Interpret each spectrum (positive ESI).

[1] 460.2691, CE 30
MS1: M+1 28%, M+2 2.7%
69.0333 3
111.0439 2
115.0749 2
119.0853 100 C9H11+
129.0544 4 C6H9O3+
133.0648 2
135.0802 32 C9H11O+
147.0650 3
281.1384 4 C15H21O5+
415.2114 4
-> Precursor ion composition C26H38NO6+; no structure assigned. RT = 85 s

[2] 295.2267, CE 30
109.1010 83 C8H13+
123.0804 56 C8H11O+
123.1165 100 C9H15+
127.0763 66
133.0649 76 C9H9O+
143.0944 52
186.0252 51
202.1087 55
277.2149 57 C18H29O2+
295.2269 79 C18H31O3+ precursor
-> Ion formula C18H31O3+; adduct and structure open. (p = 0.98). RT = 85 s

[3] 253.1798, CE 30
72.9440 60
74.8791 67
109.1010 100 C8H13+
123.0798 96 C8H11O+
123.1162 68 C9H15+
137.0967 77 C9H13O+
149.1327 98 C11H17+
-> Ion formula C15H25O3+; adduct and structure open. (p = 0.93). RT = 85 s.
Chance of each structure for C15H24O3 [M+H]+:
  [(5E)-6,10-dimethyl-2-oxoundeca-5,9-dien-3-yl] acetate, CC(=O)OC(CC=C(C)CCC=C(C)C)C(C)=O: 16%
  1-(2,6,6-trimethyl-3-oxocyclohexen-1-yl)butan-2-yl acetate, CCC(CC1=C(C)C(=O)CCC1(C)C)OC(C)=O: 7%
  other: 77%

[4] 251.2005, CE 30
71.0844 20
74.9868 24
109.1011 28 C8H13+
123.0801 35 C8H11O+
151.1112 100 C10H15O+
251.2014 81 C16H27O2+ precursor
-> Ion formula C16H27O2+; adduct and structure open. (p = 0.94). RT = 86 s.
Chance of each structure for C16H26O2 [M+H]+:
  C=C(C)C1CC=C(C)C2(C1)OCC(C)(C)C(C)O2: 18%
  CCCC(C)C1=C(C(C)C)C(=O)CC1(C)C(C)=O: 8%
  2,5-bis(2-methylbutan-2-yl)cyclohex-2-ene-1,4-dione, CCC(C)(C)C1=CC(=O)C(C(C)(C)CC)CC1=O: 5%
  other: 69%

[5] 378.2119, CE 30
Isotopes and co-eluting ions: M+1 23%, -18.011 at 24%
57.0334 56 C3H5O+
71.0490 36 C4H7O+
97.0646 86 C6H9O+
99.0438 100 C5H7O2+
101.0595 42 C5H9O2+
111.0802 32 C7H11O+
113.0595 45 C6H9O2+
115.0751 41 C6H11O2+
123.0803 41 C8H11O+
141.0909 32 C8H13O2+
-> Ion formula C17H32NO8+; adduct and structure open. (p = 0.91). RT = 86 s

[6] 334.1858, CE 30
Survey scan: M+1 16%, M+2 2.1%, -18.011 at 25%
97.0647 100 C6H9O+
99.0429 21 C5H7O2+
101.0598 38 C5H9O2+
109.0647 25 C7H9O+
113.0596 52 C6H9O2+
115.0755 33 C6H11O2+
131.0704 42 C6H11O3+
149.0595 24 C9H9O2+
169.0866 38 C9H13O3+
213.2636 21
-> Ion formula C15H28NO7+; adduct and structure open. (p = 0.97). RT = 86 s

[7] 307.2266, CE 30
69.0698 41 C5H9+
103.1329 43
109.1009 41 C8H13+
121.1017 55 C9H13+
123.1173 61 C9H15+
137.1327 47 C10H17+
139.1133 30
149.1321 61 C11H17+
219.1384 100 C14H19O2+
289.2156 69 C19H29O2+
-> Ion formula C19H31O3+; adduct and structure open. (p = 0.99). RT = 87 s

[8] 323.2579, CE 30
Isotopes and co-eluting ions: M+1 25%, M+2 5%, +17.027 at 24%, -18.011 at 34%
83.0492 100 C5H7O+
111.0805 62 C7H11O+
121.1012 52 C9H13+
123.1166 97 C9H15+
135.1165 77 C10H15+
137.1326 65 C10H17+
139.1120 63 C9H15O+
151.1115 59 C10H15O+
252.2454 54
305.2514 52
-> Ion formula C20H35O3+; adduct and structure open. (p = 0.95). RT = 88 s

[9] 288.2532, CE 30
74.0206 22
88.0756 80 C4H10NO+
99.0441 38 C5H7O2+
106.0859 100 C4H12NO2+
111.0804 26 C7H11O+
123.8874 22
270.2433 26
288.2535 25 C16H34NO3+ precursor
-> Lauryl diethanolamide, CCCCCCCCCCCC(=O)N(CCO)CCO or a close isomer (C16H33NO3, [M+H]+). Class: Fatty Acyls. (p = 0.91). RT = 88 s.
Chance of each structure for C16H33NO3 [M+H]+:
  Lauryl diethanolamide, CCCCCCCCCCCC(=O)N(CCO)CCO: 15%
  other: 85%

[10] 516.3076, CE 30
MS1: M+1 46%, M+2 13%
86.0964 5 C5H12N+
88.1120 6 C5H14N+
102.1276 7 C6H16N+
104.1067 50 C5H14NO+
119.0860 3
184.0419 3
184.0731 100 C5H15NO4P+
433.8543 2
498.2944 3
516.3107 10 C26H47NO7P+ precursor
-> Fragments are those of a lysophosphatidylcholine. Mass fits LPC 18:4, C26H46NO7P, as [M+H]+. RT = 88 s

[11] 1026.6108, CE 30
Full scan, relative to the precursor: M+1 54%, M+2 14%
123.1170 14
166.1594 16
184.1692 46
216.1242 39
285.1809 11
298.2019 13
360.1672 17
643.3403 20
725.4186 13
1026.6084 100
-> Not annotated. RT = 89 s

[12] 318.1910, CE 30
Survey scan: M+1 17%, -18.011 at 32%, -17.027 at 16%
82.1110 18
95.0852 27 C7H11+
97.0649 76 C6H9O+
99.0440 100 C5H7O2+
101.0594 62 C5H9O2+
113.0597 34 C6H9O2+
115.0749 49 C6H11O2+
123.0799 23 C8H11O+
141.0903 19 C8H13O2+
157.0858 41 C8H13O3+
-> Tentative composition C15H28NO6+. (p = 0.87). RT = 89 s

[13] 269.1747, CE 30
85.0641 67 C5H9O+
95.0852 73 C7H11+
107.0857 77 C8H11+
109.1009 78 C8H13+
123.0800 67 C8H11O+
123.1169 95 C9H15+
125.0960 100 C8H13O+
127.1117 67 C8H15O+
241.8002 62
251.2001 83
-> Ion formula C15H25O4+; adduct and structure open. (p = 0.98). RT = 90 s

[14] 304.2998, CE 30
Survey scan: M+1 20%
91.0542 12 C7H7+
127.0751 4
139.9742 4
212.2379 12 C14H30N+
304.3001 100 C21H38N+ precursor
-> Ion formula C21H38N+; adduct and structure open. (p = 1.00). RT = 91 s

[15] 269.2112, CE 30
81.0701 51 C6H9+
109.1015 84 C8H13+
111.0805 70 C7H11O+
123.0803 63 C8H11O+
123.1167 73 C9H15+
149.1315 50 C11H17+
181.1219 64 C11H17O2+
251.1993 100 C16H27O2+
-> Ion formula C16H29O3+; adduct and structure open. (p = 0.90). RT = 92 s

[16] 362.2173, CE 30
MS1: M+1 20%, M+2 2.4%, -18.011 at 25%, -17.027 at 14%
88.1118 23
97.0646 77 C6H9O+
99.0438 100 C5H7O2+
101.0596 42 C5H9O2+
104.9921 29
111.0801 28 C7H11O+
113.0593 44 C6H9O2+
115.0752 30 C6H11O2+
123.0802 32 C8H11O+
157.0858 22 C8H13O3+
-> Ion formula C17H32NO7+; adduct and structure open. (p = 0.97). RT = 92 s

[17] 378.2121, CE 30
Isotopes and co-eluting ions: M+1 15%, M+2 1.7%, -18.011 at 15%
57.0334 88 C3H5O+
69.0333 42 C4H5O+
97.0648 100 C6H9O+
99.0441 90 C5H7O2+
111.0804 53 C7H11O+
113.0592 38 C6H9O2+
115.0753 47 C6H11O2+
123.0808 41 C8H11O+
141.0919 46
142.0996 37
-> Ion formula C17H32NO8+; adduct and structure open. (p = 0.98). RT = 92 s

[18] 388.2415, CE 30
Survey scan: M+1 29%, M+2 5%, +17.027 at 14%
59.0603 4
88.1118 13 C5H14N+
123.0798 3
178.8925 2
184.1694 100 C11H22NO+
185.1753 3
299.7582 3
344.1135 3
388.2387 8 C22H34N3OS+ precursor
-> Best formula C22H33N3OS as [M+H]+; not identified further. RT = 92 s

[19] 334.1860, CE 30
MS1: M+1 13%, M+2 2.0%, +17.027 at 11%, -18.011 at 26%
69.0699 37 C5H9+
97.0648 100 C6H9O+
99.0442 47 C5H7O2+
101.0599 76 C5H9O2+
113.0596 71 C6H9O2+
115.0753 36 C6H11O2+
131.0700 45 C6H11O3+
137.0961 33 C9H13O+
149.0586 33 C9H9O2+
169.0864 44 C9H13O3+
-> Ion formula C15H28NO7+; adduct and structure open. (p = 0.97). RT = 92 s

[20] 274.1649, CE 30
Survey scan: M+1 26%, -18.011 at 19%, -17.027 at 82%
68.9527 30
78.0574 26
101.0599 51 C5H9O2+
113.0593 65 C6H9O2+
193.1230 56
211.1328 41 C12H19O3+
221.1175 51 C13H17O3+
227.1232 32
239.1274 100 C13H19O4+
257.1402 46
-> Likely formula C13H20O5 ([M+NH4]+, ion C13H24NO5+). (p = 0.92). RT = 93 s

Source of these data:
Mass spectrometer: Thermo Orbitrap ID-X Tribrid
Run type: pooled QC
Method: positive mode lipidomics, C18
This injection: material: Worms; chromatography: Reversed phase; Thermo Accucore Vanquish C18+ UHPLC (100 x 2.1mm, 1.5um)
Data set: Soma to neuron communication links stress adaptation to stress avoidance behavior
